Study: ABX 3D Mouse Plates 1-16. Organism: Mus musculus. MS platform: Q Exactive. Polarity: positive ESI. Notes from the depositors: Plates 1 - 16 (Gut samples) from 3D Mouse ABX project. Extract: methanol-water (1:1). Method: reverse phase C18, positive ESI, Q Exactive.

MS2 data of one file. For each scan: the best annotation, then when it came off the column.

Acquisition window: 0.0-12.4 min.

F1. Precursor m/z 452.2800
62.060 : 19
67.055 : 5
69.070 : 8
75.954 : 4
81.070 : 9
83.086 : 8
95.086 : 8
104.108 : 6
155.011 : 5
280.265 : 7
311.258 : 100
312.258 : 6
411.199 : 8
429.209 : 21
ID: Lipid LPE 16:1 (C21H42NO7P, [M+H]+); chains and positions are not fixed. Estimated probability 0.98. Eluted at 5.70 min.
Peak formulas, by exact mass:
- 311.258: C19H35O3+
- 155.011: C3H8O5P+
- 104.108: C5H14NO+
- 95.086: C7H11+
- 83.086: C6H11+
- 81.070: C6H9+
- 69.070: C5H9+
- 67.055: C5H7+
- 62.060: C2H8NO+

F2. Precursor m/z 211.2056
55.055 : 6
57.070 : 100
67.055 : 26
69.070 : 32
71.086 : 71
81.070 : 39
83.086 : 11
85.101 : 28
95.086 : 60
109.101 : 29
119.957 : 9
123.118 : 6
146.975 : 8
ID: Composition C14H27O+; not identified further. Estimated probability 1.00. Eluted at 6.79 min.
Peak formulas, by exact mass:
- 123.118: C9H15+ (C5H12O lost)
- 109.101: C8H13+
- 95.086: C7H11+
- 85.101: C6H13+
- 83.086: C6H11+
- 81.070: C6H9+
- 71.086: C5H11+
- 69.070: C5H9+
- 67.055: C5H7+
- 57.070: C4H9+
- 55.055: C4H7+

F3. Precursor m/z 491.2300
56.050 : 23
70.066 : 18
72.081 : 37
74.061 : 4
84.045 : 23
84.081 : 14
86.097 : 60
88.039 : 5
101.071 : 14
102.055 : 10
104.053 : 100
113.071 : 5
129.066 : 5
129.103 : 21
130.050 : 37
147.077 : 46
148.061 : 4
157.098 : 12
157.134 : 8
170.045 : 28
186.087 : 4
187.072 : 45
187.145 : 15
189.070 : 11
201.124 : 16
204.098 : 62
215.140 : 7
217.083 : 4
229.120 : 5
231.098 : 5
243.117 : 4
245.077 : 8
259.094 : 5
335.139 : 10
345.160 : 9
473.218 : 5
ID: Ion C19H35N6O7S+, likely [M+H]+ of C19H34N6O7S; structure open. Estimated probability 0.91. Eluted at 0.53 min.
Structure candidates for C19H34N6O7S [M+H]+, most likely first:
- CSCCC(NC(=O)CNC(=O)C(N)C(C)C)C(=O)NCC(=O)NC(CCC(N)=O)C(=O)O 0.12
- CSCCC(NC(=O)C(NC(=O)CN)C(C)C)C(=O)NCC(=O)NC(CCC(N)=O)C(=O)O (in silico) 0.07
- something else 0.81
Peak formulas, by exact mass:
- 473.218: C19H33N6O6S+ (H2O lost)
- 345.160: C14H25N4O4S+
- 335.139: C12H23N4O5S+
- 245.077: C9H13N2O6+
- 231.098: C9H15N2O5+
- 229.120: C11H13N6+
- 217.083: C9H9N6O+
- 215.140: C10H19N2O3+
- 204.098: C7H14N3O4+
- 201.124: C9H17N2O3+
- 187.145: C9H19N2O2+
- 187.072: C7H11N2O4+
- 170.045: C7H8NO4+
- 157.134: C8H17N2O+
- 157.098: C7H13N2O2+
- 148.061: C5H10NO4+
- 147.077: C5H11N2O3+
- 130.050: C5H8NO3+
- 129.103: C6H13N2O+
- 129.066: C5H9N2O2+
- 113.071: C5H9N2O+
- 104.053: C4H10NS+
- 102.055: C4H8NO2+
- 101.071: C4H9N2O+
- 88.039: C3H6NO2+
- 86.097: C5H12N+
- 84.081: C5H10N+
- 84.045: C4H6NO+
- 74.061: C3H8NO+
- 72.081: C4H10N+
- 70.066: C4H8N+
- 56.050: C3H6N+

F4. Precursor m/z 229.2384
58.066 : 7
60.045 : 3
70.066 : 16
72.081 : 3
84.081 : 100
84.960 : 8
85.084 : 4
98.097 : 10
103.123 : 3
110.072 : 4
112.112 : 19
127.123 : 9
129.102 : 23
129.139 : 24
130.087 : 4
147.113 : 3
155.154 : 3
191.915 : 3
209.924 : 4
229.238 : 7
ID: Composition C12H29N4+; not identified further. Class: Organonitrogen compounds. Estimated probability 0.99. Eluted at 0.20 min.
Structure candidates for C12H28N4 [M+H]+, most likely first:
- CC=NCCCNCCCCNCCCN 0.48
- something else 0.52
Peak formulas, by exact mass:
- 229.238: C12H29N4+ precursor
- 129.139: C7H17N2+
- 127.123: C7H15N2+
- 112.112: C7H14N+
- 98.097: C6H12N+
- 84.081: C5H10N+
- 70.066: C4H8N+
- 58.066: C3H8N+

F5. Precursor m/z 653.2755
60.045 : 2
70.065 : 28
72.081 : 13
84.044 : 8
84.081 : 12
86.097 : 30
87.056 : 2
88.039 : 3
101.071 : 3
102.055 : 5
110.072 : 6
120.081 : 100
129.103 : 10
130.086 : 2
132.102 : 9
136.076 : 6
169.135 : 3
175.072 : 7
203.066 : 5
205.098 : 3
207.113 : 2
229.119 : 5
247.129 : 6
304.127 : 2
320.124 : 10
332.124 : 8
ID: Composition C28H41N6O12+; not identified further. Estimated probability 0.97. Eluted at 2.96 min.
Peak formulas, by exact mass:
- 332.124: C16H18N3O5+
- 247.129: C10H19N2O5+
- 203.066: C7H11N2O5+
- 175.072: C6H11N2O4+
- 136.076: C8H10NO+
- 132.102: C6H14NO2+
- 129.103: C6H13N2O+
- 120.081: C8H10N+
- 110.072: C5H8N3+
- 102.055: C4H8NO2+
- 86.097: C5H12N+
- 84.081: C5H10N+
- 84.044: C4H6NO+
- 72.081: C4H10N+
- 70.065: C4H8N+
